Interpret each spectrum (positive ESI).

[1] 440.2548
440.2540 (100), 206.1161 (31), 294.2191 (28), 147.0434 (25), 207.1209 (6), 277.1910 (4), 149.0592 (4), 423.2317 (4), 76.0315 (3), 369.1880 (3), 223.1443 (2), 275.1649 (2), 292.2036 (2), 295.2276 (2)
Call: C25H34N3O4+; most likely C25H33N3O4 as [M+H]+. No structure assigned. It comes off at 2.6 min.
Peak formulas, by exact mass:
- 147.0434: C9H7O2+
- 149.0592: C9H9O2+
- 206.1161: C12H16NO2+
- 223.1443: C12H19N2O2+
- 275.1649: C17H23O3+
- 277.1910: C16H25N2O2+
Chance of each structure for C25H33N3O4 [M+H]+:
- 13% NCCCCN(CCCNC(=O)CCc1ccc(O)cc1)C(=O)C=Cc1ccc(O)cc1 (in silico)
- 9% O=C(C=Cc1ccc(O)cc1)NCCCCNCCCNC(=O)CCc1ccc(O)cc1 (in silico)
- 78% something else

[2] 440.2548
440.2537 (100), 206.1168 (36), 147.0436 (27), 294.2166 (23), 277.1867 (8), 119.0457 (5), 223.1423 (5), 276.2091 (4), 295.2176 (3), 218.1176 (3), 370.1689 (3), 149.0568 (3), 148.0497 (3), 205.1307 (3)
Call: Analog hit: Dicoumaroyl Spermidine | O=C(C=Cc1ccc(O)cc1)NCCCCNCCCNC(=O)C=Cc1ccc(O)cc1 | [M+H]+ | delta +2.0157 | +H2. That gives C25H33N3O4 ([M+H]+). Treat the relationship as a lead only. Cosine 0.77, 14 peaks. It comes off at 2.6 min.
Peak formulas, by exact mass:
- 119.0457: C3H7N2O3+
- 147.0436: C9H7O2+
- 149.0568: C4H9N2O4+
- 206.1168: C12H16NO2+
- 294.2166: C16H28N3O2+
- 440.2537: precursor

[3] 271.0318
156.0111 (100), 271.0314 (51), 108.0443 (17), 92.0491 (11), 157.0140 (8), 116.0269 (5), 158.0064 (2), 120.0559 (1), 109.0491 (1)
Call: [M+H]+, C9H10N4O2S2, O=S(=O)(Nc1nnc(C)s1)c1ccc(N)cc1, sulfamethizole [level 2]. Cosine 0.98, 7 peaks. It comes off at 2.2 min.
Peak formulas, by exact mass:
- 92.0491: C6H6N+
- 108.0443: C6H6NO+
- 116.0269: C3H6N3S+
- 156.0111: C6H6NO2S+
- 271.0314: precursor

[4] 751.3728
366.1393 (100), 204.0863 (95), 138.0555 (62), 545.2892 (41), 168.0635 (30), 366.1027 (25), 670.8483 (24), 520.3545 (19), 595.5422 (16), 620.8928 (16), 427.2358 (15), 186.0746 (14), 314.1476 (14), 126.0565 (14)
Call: Formula C41H47FN8O5 ([M+H]+), rings plus double bonds: 22. No structure assigned. It comes off at 2.6 min.
Peak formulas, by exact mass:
- 126.0565: C3H9FNO3+
- 366.1393: C24H17FN3+

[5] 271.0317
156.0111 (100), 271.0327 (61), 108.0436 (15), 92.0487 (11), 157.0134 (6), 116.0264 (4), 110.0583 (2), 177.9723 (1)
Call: [M+H]+ of sulfamethizole (C9H10N4O2S2); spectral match. Cc1nnc(NS(=O)(=O)c2ccc(N)cc2)s1 No standard was run, so an isomer is possible. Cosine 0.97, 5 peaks. It comes off at 2.1 min.
Peak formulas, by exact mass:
- 92.0487: C6H6N+
- 108.0436: C6H6NO+
- 156.0111: C6H6NO2S+
- 271.0327: precursor

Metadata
Organism: Homo sapiens
MS platform: impact
Study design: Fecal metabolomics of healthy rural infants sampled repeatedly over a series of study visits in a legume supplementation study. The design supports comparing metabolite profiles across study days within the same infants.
Extract: ethanol-water (9:1)
Method: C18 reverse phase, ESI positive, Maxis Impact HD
Clinical group: healthy
Material: feces
Time: day 18
Study: Malawi Legume Study
Repository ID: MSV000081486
